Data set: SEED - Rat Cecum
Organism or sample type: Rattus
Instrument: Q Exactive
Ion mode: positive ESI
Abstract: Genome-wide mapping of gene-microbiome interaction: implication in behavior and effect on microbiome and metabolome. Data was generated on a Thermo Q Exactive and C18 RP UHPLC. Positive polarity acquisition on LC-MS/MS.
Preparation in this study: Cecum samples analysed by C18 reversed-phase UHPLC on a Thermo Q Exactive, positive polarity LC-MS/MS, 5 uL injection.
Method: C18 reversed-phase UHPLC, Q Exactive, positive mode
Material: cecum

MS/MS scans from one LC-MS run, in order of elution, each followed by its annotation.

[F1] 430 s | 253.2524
253.2518:28[precursor] 235.2423:6[C17H31+ loss of H2O] 141.1273:55[C9H17O+] 123.1166:36[C9H15+] 109.1011:29[C8H13+] 97.1012:20[C7H13+] 95.0855:32[C7H11+] 83.0856:8[C6H11+] 81.0699:72[C6H9+] 71.0857:100[C5H11+] 69.0703:16[C5H9+] 67.0547:29[C5H7+] 57.0703:74[C4H9+] 55.0547:8[C4H7+]
Result: Ion formula C17H33O+; adduct and structure open. Likely class: Fatty Acyls. Estimated probability 1.00.

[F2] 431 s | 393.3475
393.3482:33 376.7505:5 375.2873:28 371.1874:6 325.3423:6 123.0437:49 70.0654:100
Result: Unassigned.

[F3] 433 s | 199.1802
199.1804:37[precursor] 158.1545:10[C9H20NO+ loss of C2H3N] 135.9700:29 134.9720:8 117.9592:48 117.1582:6 100.0756:33[C5H10NO+ loss of C6H13N] 91.0543:13[C7H7+] 74.0967:100[C4H12N+] 68.9456:6
Result: C11H23N2O+; most likely C11H22N2O as [M+H]+. No structure assigned. Likely class: Organic carbonic acids and derivatives. Estimated probability 0.94.
Chance of each structure for C11H22N2O [M+H]+: 3-cyclohexyl-1,1-diethylurea, CCN(CC)C(=O)NC1CCCCC1 (38%); not listed (62%)

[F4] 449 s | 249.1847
249.1851:16[precursor] 221.1898:4[C15H25O+ loss of CO] 204.1826:6 203.1793:100[C15H23+ loss of CH2O2] 175.1482:4 167.1065:4[C10H15O2+ loss of C6H10] 147.1164:13[C11H15+] 133.1012:16[C10H13+] 119.0854:6[C9H11+] 109.1012:12[C8H13+] 107.0854:5[C8H11+] 97.1012:3 95.0855:12[C7H11+] 55.0547:5[C4H7+]
Result: C16H25O2+; most likely C16H24O2 as [M+H]+. No structure assigned. Estimated probability 0.89.

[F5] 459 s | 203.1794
203.1794:100[precursor] 175.1478:7[C13H19+ loss of C2H4] 161.1328:17[C12H17+ loss of C3H6] 147.1168:34[C11H15+ loss of C4H8] 133.1011:42[C10H13+ loss of C5H10] 121.1014:8[C9H13+ loss of C6H10] 119.0855:27[C9H11+ loss of C6H12] 112.9666:5 111.9683:12 109.1012:16[C8H13+ loss of C7H10] 107.0856:9[C8H11+ loss of C7H12] 105.0698:17[C8H9+ loss of C7H14] 95.0856:20[C7H11+] 81.0700:7[C6H9+]
Result: Ion formula C15H23+; adduct and structure open. Estimated probability 1.00.

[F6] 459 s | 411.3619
411.3621:100[precursor] 203.1797:38[C15H23+] 189.1633:40[C14H21+] 177.1639:45[C13H21+] 175.1476:28[C13H19+] 163.1479:77[C12H19+] 149.1322:47[C11H17+] 135.1169:21[C10H15+] 121.1010:35[C9H13+] 119.0857:20[C9H11+] 109.1011:29[C8H13+] 107.0853:41[C8H11+] 95.0854:58[C7H11+] 81.0700:27[C6H9+]
Result: Ion formula C29H47O+; adduct and structure open. Likely class: Prenol lipids. Estimated probability 1.00.

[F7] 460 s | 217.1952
217.1950:100[precursor] 175.1481:9[C13H19+ loss of C3H6] 161.1329:29[C12H17+ loss of C4H8] 153.9364:33 147.1171:22[C11H15+ loss of C5H10] 135.9257:11 133.1010:10[C10H13+ loss of C6H12] 123.1165:10[C9H15+ loss of C7H10] 121.1010:28[C9H13+ loss of C7H12] 119.0854:24[C9H11+ loss of C7H14] 109.1012:28[C8H13+] 107.0854:23[C8H11+] 105.0702:21[C8H9+] 95.0855:43[C7H11+]
Result: Ion formula C16H25+; adduct and structure open. Estimated probability 0.99.

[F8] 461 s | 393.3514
393.3503:100[precursor] 215.1799:11[C16H23+] 201.1639:12[C15H21+] 189.1641:11[C14H21+] 187.1481:28[C14H19+] 177.1643:28[C13H21+] 175.1477:11[C13H19+] 163.1480:23[C12H19+] 159.1169:46[C12H15+] 149.1327:13[C11H17+] 123.1168:13[C9H15+] 121.1013:21[C9H13+] 109.1011:29[C8H13+] 95.0854:41[C7H11+]
Result: Ion formula C29H45+; adduct and structure open. Estimated probability 1.00.

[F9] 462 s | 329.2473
329.2478:100[precursor] 215.1793:8[C16H23+] 201.1642:9[C15H21+] 161.1327:9[C12H17+] 147.1168:7[C11H15+] 145.1012:9[C11H13+] 133.1013:11[C10H13+] 121.1011:16[C9H13+] 119.0855:17[C9H11+] 107.0852:7[C8H11+] 105.0701:10[C8H9+] 95.0855:10[C7H11+] 93.0700:10[C7H9+] 81.0700:10[C6H9+]
Result: Ion formula C22H33O2+; adduct and structure open. Likely class: Fatty Acyls. Estimated probability 1.00.

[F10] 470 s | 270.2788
270.2784:100[precursor] 158.1540:23[C9H20NO+] 91.9072:5 71.0858:11[C5H11+] 57.0704:22[C4H9+] 50.9463:4
Result: C17H36NO+; most likely C17H35NO as [M+H]+. No structure assigned. Estimated probability 0.96.
Chance of each structure for C17H35NO [M+H]+: N,N-bis(2-ethylhexyl)formamide, CCCCC(CC)CN(C=O)CC(CC)CCCC (28%); N,N-dioctylformamide, CCCCCCCCN(C=O)CCCCCCCC (6%); N-octylnonanamide, CCCCCCCCNC(=O)CCCCCCCC (4%); not listed (62%)

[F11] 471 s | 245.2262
245.2260:100[precursor] 189.1633:8[C14H21+ loss of C4H8] 175.1481:17[C13H19+ loss of C5H10] 163.1482:18[C12H19+ loss of C6H10] 161.1328:16[C12H17+ loss of C6H12] 147.1169:25[C11H15+ loss of C7H14] 133.1008:29[C10H13+] 121.1014:16[C9H13+] 119.0854:16[C9H11+] 105.0698:9[C8H9+] 95.0856:15[C7H11+] 93.0699:15[C7H9+] 91.0543:8[C7H7+] 81.0701:16[C6H9+]
Result: Ion formula C18H29+; adduct and structure open. Estimated probability 1.00.

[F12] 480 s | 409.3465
409.3463:100[precursor] 215.1795:26[C16H23+] 203.1786:29[C15H23+] 201.1637:55[C15H21+] 189.1629:23[C14H21+] 187.1486:26[C14H19+] 177.1633:24[C13H21+] 175.1479:20[C13H19+] 163.1481:19[C12H19+] 149.1328:21[C11H17+] 121.1012:22[C9H13+] 109.1011:19[C8H13+] 107.0856:29[C8H11+] 95.0855:34[C7H11+]
Result: Ion formula C29H45O+; adduct and structure open. Estimated probability 1.00.

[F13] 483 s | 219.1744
219.1735:100[precursor] 201.1634:47[C15H21+ loss of H2O] 195.2041:6 169.1044:6 161.1326:30[C12H17+ loss of C3H6O] 159.1171:23[C12H15+ loss of C3H8O] 154.9742:12 131.0849:6[C10H11+ loss of C5H12O] 121.1010:8[C9H13+ loss of C6H10O] 119.0861:13[C9H11+] 107.0855:12[C8H11+] 105.0709:5 60.9056:5 57.0700:5[C4H9+]
Result: Ion formula C15H23O+; adduct and structure open. Estimated probability 1.00.

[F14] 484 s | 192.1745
192.1745:100[precursor] 175.1480:33[C13H19+ loss of NH3] 169.9905:4 150.1026:3 148.9770:5 135.1170:32[C10H15+ loss of C3H7N] 133.1010:3[C10H13+ loss of C3H9N] 133.0648:4 121.1011:2[C9H13+ loss of C4H9N] 119.0854:4[C9H11+ loss of C4H11N] 109.1014:4[C8H13+ loss of C5H9N] 107.0857:4[C8H11+ loss of C5H11N] 105.0702:4[C8H9+ loss of C5H13N] 95.0856:5[C7H11+ loss of C6H11N]
Result: Ion formula C13H22N+; adduct and structure open. Estimated probability 1.00.

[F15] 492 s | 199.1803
199.1802:39[precursor] 158.1552:6 135.9699:23 134.9725:7 117.9594:82 116.9618:7 115.9640:11 100.0754:33[C5H10NO+ loss of C6H13N] 91.0542:13[C7H7+] 87.9778:5 74.0967:100[C4H12N+] 53.9823:5
Result: C11H23N2O+; most likely C11H22N2O as [M+H]+. No structure assigned. Likely class: Organic carbonic acids and derivatives. Estimated probability 0.95.
Chance of each structure for C11H22N2O [M+H]+: 3-cyclohexyl-1,1-diethylurea, CCN(CC)C(=O)NC1CCCCC1 (38%); not listed (62%)

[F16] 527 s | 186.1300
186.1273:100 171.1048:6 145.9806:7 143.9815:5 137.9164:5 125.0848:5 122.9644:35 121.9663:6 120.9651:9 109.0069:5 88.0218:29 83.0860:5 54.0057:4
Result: Unassigned.

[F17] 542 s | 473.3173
417.2579:14 362.1984:7 361.1920:100[C21H30O3P+] 314.6700:7 305.1299:33[C17H22O3P+] 249.0670:28[C13H14O3P+] 129.9632:6 91.9142:6 62.9324:5 59.0673:5
Result: C29H46O3P+; most likely C29H45O3P as [M+H]+. No structure assigned. Likely class: Benzene and substituted derivatives. Estimated probability 0.92.
Chance of each structure for C29H45O3P [M+H]+: CC(C)(C)c1ccc(OP(C)(=O)Oc2ccc(C(C)(C)C)cc2C(C)(C)C)c(C(C)(C)C)c1 (25%); bis(2,4-ditert-butylphenyl) methyl phosphite, COP(Oc1ccc(C(C)(C)C)cc1C(C)(C)C)Oc1ccc(C(C)(C)C)cc1C(C)(C)C (14%); Cc1cc(C(C)(C)C)c(OP(O)Oc2ccc(C(C)(C)C)cc2C(C)(C)C)c(C(C)(C)C)c1 (11%); not listed (50%)

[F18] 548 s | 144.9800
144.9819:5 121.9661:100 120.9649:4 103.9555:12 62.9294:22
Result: Unknown.

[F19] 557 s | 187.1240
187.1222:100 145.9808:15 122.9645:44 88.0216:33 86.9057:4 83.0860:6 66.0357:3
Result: No annotation.

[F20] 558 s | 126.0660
126.0662:100[precursor] 118.9668:1 116.9718:7 107.0606:1 102.9561:3 85.0476:1 85.0398:4[C3H5N2O+ loss of C2H3N] 84.9459:4 84.0556:8[C3H6N3+ loss of C2H2O] 84.0445:17[C4H6NO+ loss of CH2N2] 83.0606:2[C4H7N2+ loss of HNCO] 59.0608:3[C2H7N2+ loss of C3HNO] 57.9353:6 56.0498:1[C3H6N+ loss of C2H2N2O]
Result: C5H8N3O+; most likely C5H7N3O as [M+H]+. No structure assigned. Estimated probability 0.99.
Chance of each structure for C5H7N3O [M+H]+: 2-amino-4-hydroxy-6-methylpyrimidine, Cc1cc(O)nc(N)n1 (48%); not listed (52%)

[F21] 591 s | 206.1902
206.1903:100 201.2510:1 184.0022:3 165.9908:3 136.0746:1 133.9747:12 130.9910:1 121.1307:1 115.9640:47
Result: Unassigned.

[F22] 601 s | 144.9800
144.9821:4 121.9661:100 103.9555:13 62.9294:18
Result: Unknown.

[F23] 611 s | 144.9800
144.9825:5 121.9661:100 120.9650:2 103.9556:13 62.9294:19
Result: Not annotated.

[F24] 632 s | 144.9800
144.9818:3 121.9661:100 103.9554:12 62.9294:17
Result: No confident match or formula.

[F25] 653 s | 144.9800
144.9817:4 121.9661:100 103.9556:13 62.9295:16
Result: No confident match or formula.

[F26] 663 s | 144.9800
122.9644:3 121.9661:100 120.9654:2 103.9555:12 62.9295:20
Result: No annotation.

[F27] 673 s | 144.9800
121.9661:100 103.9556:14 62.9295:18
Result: No annotation.

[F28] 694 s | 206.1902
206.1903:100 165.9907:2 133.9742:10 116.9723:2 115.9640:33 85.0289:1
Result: Not annotated.

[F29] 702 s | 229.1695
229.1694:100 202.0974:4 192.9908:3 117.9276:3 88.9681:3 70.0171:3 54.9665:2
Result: Not annotated.

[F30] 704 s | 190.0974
190.0949:100 174.0657:14[C9H8N3O+ loss of CH4] 173.0819:37 150.0771:13 150.0661:43[C7H8N3O+ loss of C3H4] 149.0820:48 149.0708:16[C8H9N2O+ loss of C2H3N] 148.1119:19 148.0865:30[C8H10N3+ loss of C2H2O] 125.0712:39[C6H9N2O+ loss of C4H3N] 109.0398:37[C5H5N2O+ loss of C5H7N] 108.0556:58[C5H6N3+ loss of C5H6O] 107.0603:55[C6H7N2+ loss of C4H5NO] 84.0444:14[C4H6NO+]
Result: C10H12N3O+; most likely C10H11N3O as [M+H]+. No structure assigned. Likely class: Diazines. Estimated probability 0.93.
Chance of each structure for C10H11N3O [M+H]+: Cc1cc(C)n2c(=O)cc(C)nc2n1 (in silico) (15%); Cc1cc(=O)n2c3c(nc2[nH]1)CCC3 (4%); not listed (81%)
